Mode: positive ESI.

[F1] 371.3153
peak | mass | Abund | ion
1 | 83.050 | 106 | C5H7O+
2 | 101.060 | 699 | C5H9O2+
3 | 111.044 | 702 | C6H7O2+
4 | 129.055 | 999 | C6H9O3+
5 | 147.065 | 956 | C6H11O4+
Annotation: [M+H]+ of C22H42O4. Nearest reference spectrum Di(2-ethylhexyl) adipate, CCCCC(CC)COC(=O)CCCCC(=O)OCC(CC)CCCC; the fit is partial, so an isomer is as likely. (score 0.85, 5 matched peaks). Retention 705 s.

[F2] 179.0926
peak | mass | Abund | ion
1 | 81.045 | 60 | C4H5N2+
2 | 95.061 | 254 | C5H7N2+
3 | 96.056 | 43 | C4H6N3+
4 | 97.040 | 40 | C4H5N2O+
5 | 97.077 | 47 | C5H9N2+
6 | 110.072 | 59 | C5H8N3+
7 | 120.056 | 55 | C6H6N3+
8 | 122.072 | 38 | 
9 | 136.087 | 51 | C7H10N3+
10 | 137.082 | 999 | C6H9N4+
11 | 138.102 | 84 | 
12 | 161.083 | 63 | C8H9N4+
13 | 162.102 | 79 | 
14 | 179.093 | 200 | C8H11N4O+ precursor
Annotation: The ion is C8H11N4O+. Estimated probability 0.96. Retention 706 s.

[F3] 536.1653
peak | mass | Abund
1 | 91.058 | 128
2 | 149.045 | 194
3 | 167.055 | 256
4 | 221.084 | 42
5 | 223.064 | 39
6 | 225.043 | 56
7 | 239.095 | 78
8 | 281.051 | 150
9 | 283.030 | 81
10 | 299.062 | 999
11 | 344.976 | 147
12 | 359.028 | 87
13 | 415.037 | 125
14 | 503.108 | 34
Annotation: Not annotated. Retention 698 s.

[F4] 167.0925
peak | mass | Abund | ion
1 | 109.076 | 73 | C6H9N2+
2 | 110.084 | 21 | 
3 | 111.092 | 25 | 
4 | 112.087 | 21 | 
5 | 124.087 | 39 | 
6 | 125.082 | 999 | C5H9N4+
7 | 126.103 | 30 | 
8 | 150.103 | 138 | 
9 | 167.093 | 95 | C7H11N4O+ precursor
Annotation: Ion C7H11N4O+, likely [M+H]+ of C7H10N4O; structure open. Estimated probability 0.91. Retention 709 s.
Possible structures for C7H10N4O [M+H]+ (probability): CC(=O)Nc1nc(C)nc(C)n1 (in silico): 0.09; CC(=O)Nc1nnc(C)c(C)n1 (in silico): 0.05; N-(4-amino-2-methylpyrimidin-5-yl)acetamide, CC(=O)Nc1cnc(C)nc1N: 0.04; not listed: 0.82

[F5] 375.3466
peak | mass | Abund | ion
1 | 82.095 | 56 | 
2 | 85.102 | 999 | C6H13+
3 | 89.060 | 179 | 
4 | 97.101 | 69 | C7H13+
5 | 111.117 | 74 | C8H15+
6 | 117.092 | 108 | C6H13O2+
7 | 313.217 | 84 | 
Annotation: Ion C22H47O4+, likely [M+H]+ of C22H46O4; structure open. Estimated probability 0.72. Retention 707 s.
Possible structures for C22H46O4 [M+H]+ (probability): 2-[2-(2-hexadecoxyethoxy)ethoxy]ethanol, CCCCCCCCCCCCCCCCOCCOCCOCCO: 0.09; 2-[2-[2-(11-methyldodecoxy)propoxy]propoxy]propan-1-ol, CC(C)CCCCCCCCCCOC(C)COC(C)COC(C)CO: 0.05; 1-(2-hexyldecoxy)-3-(2-hydroxypropoxy)propan-2-ol, CCCCCCCCC(CCCCCC)COCC(O)COCC(C)O: 0.04; CCCCCCCCCCCCCOCC(C)OCC(C)OCC(C)O (in silico): 0.04; not listed: 0.78

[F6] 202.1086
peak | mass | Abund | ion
1 | 79.030 | 95 | C4H3N2+
2 | 93.045 | 105 | C5H5N2+
3 | 95.061 | 24 | 
4 | 119.061 | 28 | 
5 | 120.056 | 196 | C6H6N3+
6 | 121.064 | 60 | 
7 | 134.071 | 66 | C7H8N3+
8 | 136.087 | 35 | 
9 | 150.067 | 21 | 
10 | 161.082 | 999 | C8H9N4+
11 | 162.090 | 41 | 
12 | 175.098 | 43 | C9H11N4+
13 | 179.093 | 161 | 
14 | 202.109 | 367 | C10H12N5+ precursor
Annotation: The ion is C10H12N5+. Estimated probability 0.99. Retention 704 s.

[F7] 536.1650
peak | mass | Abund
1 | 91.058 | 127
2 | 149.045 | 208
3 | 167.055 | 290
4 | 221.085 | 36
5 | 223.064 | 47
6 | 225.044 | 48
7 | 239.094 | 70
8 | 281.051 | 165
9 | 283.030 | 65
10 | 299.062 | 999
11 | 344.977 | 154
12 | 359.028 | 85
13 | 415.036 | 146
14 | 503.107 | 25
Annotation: Not annotated. Retention 704 s.

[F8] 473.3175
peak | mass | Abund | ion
1 | 249.067 | 370 | C13H14O3P+
2 | 305.130 | 514 | C17H22O3P+
3 | 361.193 | 999 | C21H30O3P+
4 | 417.255 | 328 | C25H38O3P+
5 | 417.310 | 24 | 
6 | 473.314 | 55 | C29H46O3P+ precursor
Annotation: Ion C29H46O3P+, likely [M+H]+ of C29H45O3P; structure open. Estimated probability 0.92. Retention 705 s.
Possible structures for C29H45O3P [M+H]+ (probability): CC(C)(C)c1ccc(OP(C)(=O)Oc2ccc(C(C)(C)C)cc2C(C)(C)C)c(C(C)(C)C)c1: 0.25; bis(2,4-ditert-butylphenyl) methyl phosphite, COP(Oc1ccc(C(C)(C)C)cc1C(C)(C)C)Oc1ccc(C(C)(C)C)cc1C(C)(C)C: 0.14; Cc1cc(C(C)(C)C)c(OP(O)Oc2ccc(C(C)(C)C)cc2C(C)(C)C)c(C(C)(C)C)c1: 0.11; not listed: 0.50

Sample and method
Source given for the study: environmental samples
MS platform: Q Exactive
Preparation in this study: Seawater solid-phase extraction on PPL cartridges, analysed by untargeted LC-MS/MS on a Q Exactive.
Material: coastal sea water DOM
Extract: PPL solid-phase extraction
Title: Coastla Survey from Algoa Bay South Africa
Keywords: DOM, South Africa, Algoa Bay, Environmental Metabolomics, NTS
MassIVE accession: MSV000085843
